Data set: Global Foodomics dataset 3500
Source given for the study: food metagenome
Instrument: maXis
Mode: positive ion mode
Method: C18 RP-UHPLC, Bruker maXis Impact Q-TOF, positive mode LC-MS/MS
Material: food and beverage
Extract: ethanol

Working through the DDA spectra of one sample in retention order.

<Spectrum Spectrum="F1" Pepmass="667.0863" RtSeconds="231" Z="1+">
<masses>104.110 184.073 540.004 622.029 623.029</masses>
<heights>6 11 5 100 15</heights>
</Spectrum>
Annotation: Formula C19H19FN8O18 ([M+H]+), rings plus double bonds: 14. No structure assigned.

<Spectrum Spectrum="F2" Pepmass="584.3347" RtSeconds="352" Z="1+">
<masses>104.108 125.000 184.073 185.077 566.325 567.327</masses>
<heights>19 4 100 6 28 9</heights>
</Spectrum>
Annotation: C30H51NO8P+; most likely C30H50NO8P as [M+H]+. No structure assigned. Likely class: Glycerophospholipids. Estimated probability 0.95.

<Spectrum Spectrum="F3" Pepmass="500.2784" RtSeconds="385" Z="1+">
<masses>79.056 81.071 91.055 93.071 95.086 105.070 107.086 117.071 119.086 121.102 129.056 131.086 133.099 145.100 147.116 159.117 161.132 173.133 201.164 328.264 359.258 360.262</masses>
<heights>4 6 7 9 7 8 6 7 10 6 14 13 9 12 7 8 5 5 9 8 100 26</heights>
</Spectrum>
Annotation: Fragments are those of a lysophosphatidylethanolamine. Mass fits LPE 20:5, C25H42NO7P, as [M+H]+. The chain is known only by its carbons and double bonds.

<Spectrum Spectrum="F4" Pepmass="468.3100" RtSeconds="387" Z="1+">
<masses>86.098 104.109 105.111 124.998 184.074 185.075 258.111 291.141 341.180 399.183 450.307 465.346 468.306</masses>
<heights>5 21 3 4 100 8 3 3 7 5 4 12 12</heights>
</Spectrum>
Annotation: Lipid: LPC 14:0 (C22H46NO7P, [M+H]+).

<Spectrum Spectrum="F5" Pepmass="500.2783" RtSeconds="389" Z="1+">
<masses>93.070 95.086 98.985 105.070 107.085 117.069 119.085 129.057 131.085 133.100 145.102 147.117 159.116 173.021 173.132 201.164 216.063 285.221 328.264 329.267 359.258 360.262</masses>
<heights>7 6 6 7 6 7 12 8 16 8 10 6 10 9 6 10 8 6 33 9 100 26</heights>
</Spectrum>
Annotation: Fragments are those of a lysophosphatidylethanolamine. Mass fits LPE 20:5, C25H42NO7P, as [M+H]+.

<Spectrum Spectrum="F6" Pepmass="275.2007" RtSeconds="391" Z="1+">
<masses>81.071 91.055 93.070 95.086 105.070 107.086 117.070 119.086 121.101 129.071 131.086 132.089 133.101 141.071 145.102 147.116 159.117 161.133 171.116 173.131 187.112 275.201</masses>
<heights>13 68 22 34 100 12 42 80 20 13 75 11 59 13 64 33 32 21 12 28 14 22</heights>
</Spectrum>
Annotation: Composition C18H27O2+; not identified further. Estimated probability 1.00.

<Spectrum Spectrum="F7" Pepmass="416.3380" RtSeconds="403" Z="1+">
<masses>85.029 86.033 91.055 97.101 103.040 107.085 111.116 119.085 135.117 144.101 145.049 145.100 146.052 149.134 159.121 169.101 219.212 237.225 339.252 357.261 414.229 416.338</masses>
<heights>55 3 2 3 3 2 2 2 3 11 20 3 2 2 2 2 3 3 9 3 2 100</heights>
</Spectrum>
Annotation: Fragment formulas: 135.117 C10H15+, 103.040 C4H7O3+, 97.101 C7H13+, 85.029 C4H5O2+. Lipid: CAR 16:0;O (C23H45NO5, [M+H]+).

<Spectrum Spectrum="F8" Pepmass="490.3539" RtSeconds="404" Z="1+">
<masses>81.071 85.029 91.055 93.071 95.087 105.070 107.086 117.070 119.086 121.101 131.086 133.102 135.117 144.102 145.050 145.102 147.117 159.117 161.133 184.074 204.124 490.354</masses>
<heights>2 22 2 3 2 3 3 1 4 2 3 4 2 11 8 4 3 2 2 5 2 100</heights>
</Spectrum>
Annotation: Composition C29H48NO5+; not identified further. Estimated probability 1.00.

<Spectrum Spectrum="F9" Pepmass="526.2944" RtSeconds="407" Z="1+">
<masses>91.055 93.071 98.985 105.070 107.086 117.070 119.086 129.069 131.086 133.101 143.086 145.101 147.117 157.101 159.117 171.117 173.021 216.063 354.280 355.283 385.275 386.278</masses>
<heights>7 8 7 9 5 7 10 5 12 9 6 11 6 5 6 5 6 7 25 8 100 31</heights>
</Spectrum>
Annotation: [M+H]+ of LPE 22:6, C27H44NO7P (rule-based lipid annotation).

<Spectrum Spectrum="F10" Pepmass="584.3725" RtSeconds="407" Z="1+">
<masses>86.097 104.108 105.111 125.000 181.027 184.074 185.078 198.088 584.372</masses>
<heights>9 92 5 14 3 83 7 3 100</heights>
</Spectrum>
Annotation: [M+H]+ of LPC 23:5, C31H54NO7P (rule-based lipid annotation).

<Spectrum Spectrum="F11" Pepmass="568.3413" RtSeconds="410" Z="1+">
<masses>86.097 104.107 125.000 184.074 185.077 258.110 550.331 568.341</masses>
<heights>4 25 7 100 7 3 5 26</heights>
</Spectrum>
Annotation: Assigned ions: 125.000 C2H6O4P+, 104.107 C5H14NO+. Fragments are those of a lysophosphatidylcholine. Mass fits LPC 22:6, C30H50NO7P, as [M+H]+.

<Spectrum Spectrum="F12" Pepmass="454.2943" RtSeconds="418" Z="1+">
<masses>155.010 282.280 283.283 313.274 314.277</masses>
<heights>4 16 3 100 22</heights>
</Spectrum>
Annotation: Fragment formulas: 313.274 C19H37O3+, 282.280 C18H36NO+. Level 3: LPE 16:0 | C21H44NO7P | [M+H]+.

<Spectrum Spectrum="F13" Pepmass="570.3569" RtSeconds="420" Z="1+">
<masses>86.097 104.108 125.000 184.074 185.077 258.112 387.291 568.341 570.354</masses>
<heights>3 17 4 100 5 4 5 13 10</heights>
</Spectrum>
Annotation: Main product ions: 387.291 C25H39O3+, 104.108 C5H14NO+. Lipid: LPC 22:5 (C30H52NO7P, [M+H]+).

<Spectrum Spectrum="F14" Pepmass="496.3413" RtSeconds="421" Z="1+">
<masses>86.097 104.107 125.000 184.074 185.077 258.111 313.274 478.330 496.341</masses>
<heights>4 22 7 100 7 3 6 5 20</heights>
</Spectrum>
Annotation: Assigned ions: 478.330 C24H49NO6P+, 313.274 C19H37O3+, 125.000 C2H6O4P+, 104.107 C5H14NO+, 86.097 C5H12N+. Lipid: LPC 16:0 (C24H50NO7P, [M+H]+).

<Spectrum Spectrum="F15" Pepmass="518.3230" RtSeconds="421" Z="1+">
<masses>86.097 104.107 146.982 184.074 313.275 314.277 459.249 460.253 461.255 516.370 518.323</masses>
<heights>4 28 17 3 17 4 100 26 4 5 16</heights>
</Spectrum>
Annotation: [M+Na]+ of C24H50NO7P. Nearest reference: LPC 16:0; the fit is partial. Class: lysophosphatidylcholine.

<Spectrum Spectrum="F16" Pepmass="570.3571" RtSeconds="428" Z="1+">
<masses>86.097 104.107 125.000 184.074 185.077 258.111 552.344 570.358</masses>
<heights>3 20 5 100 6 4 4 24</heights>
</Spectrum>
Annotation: Peaks explained: 125.000 C2H6O4P+, 104.107 C5H14NO+. lysophosphatidylcholine; LPC 22:5; C30H52NO7P; [M+H]+. Double-bond position and branching are not determined.

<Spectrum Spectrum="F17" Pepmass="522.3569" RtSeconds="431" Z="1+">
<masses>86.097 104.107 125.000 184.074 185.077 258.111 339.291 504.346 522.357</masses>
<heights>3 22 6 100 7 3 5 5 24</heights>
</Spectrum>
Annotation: Lipid: LPC 18:1 (C26H52NO7P, [M+H]+). Double-bond position and branching are not determined.

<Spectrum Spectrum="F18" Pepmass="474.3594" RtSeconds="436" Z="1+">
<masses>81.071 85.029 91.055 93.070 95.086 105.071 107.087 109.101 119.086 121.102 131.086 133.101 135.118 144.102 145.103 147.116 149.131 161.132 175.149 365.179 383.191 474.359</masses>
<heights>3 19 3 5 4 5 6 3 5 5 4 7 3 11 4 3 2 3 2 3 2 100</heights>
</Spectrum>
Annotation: Fragments: 144.102 C7H14NO2+, 85.029 C4H5O2+. acylcarnitine; CAR 22:5; C29H47NO4; [M+H]+. Double-bond position and branching are not determined.

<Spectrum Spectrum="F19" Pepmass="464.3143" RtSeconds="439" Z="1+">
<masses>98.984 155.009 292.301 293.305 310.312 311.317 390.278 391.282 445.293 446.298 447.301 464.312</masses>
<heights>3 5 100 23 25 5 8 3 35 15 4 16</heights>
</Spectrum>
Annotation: C23H47NO6P+; most likely C23H46NO6P as [M+H]+. No structure assigned. Likely class: Glycerophospholipids. Estimated probability 0.97.
Candidates for C23H46NO6P [M+H]+, with the chance of each: CCCCCC=CCC=CCCCCCCCCNCCOP(=O)(O)OCC(O)CO (in silico) (0.14); something else (0.86)

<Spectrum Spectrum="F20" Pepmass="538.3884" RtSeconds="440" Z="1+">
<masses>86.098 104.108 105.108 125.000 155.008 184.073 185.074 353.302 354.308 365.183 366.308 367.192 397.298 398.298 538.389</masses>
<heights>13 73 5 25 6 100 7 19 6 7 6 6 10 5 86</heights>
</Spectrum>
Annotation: LPC 19:0, C27H56NO7P, [M+H]+; lysophosphatidylcholine by its class-specific fragments.

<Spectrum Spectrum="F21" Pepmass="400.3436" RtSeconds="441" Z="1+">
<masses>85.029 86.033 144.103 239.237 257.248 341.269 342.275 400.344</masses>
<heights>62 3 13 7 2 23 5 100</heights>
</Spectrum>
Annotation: Composition C23H46NO4+; not identified further. Likely class: Fatty Acyls. Estimated probability 1.00.

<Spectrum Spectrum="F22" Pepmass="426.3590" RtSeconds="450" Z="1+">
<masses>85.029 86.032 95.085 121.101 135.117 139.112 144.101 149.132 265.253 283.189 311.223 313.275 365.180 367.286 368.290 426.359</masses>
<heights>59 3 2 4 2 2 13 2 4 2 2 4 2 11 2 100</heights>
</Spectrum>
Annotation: [M+H]+ of CAR 18:1, C25H47NO4 (rule-based lipid annotation).

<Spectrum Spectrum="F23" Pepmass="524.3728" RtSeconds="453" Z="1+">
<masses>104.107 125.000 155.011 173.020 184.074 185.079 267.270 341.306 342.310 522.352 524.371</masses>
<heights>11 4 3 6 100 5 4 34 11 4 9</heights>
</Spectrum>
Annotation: lysophosphatidylcholine; LPC 18:0; C26H54NO7P; [M+H]+.

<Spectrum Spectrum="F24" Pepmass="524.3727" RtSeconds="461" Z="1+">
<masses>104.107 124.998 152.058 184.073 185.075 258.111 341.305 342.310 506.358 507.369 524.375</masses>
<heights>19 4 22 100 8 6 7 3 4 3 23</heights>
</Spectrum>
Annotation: Lipid: LPC 18:0 (C26H54NO7P, [M+H]+).

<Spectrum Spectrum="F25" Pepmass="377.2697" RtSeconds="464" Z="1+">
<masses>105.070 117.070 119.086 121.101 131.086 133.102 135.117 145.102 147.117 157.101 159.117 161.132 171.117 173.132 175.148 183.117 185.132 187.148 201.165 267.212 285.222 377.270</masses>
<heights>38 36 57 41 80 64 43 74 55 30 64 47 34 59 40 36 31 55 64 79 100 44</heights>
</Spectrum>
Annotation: Main product ions: 285.222 C20H29O+, 131.086 C10H11+. Composition C23H37O4+; not identified further. Estimated probability 0.99.
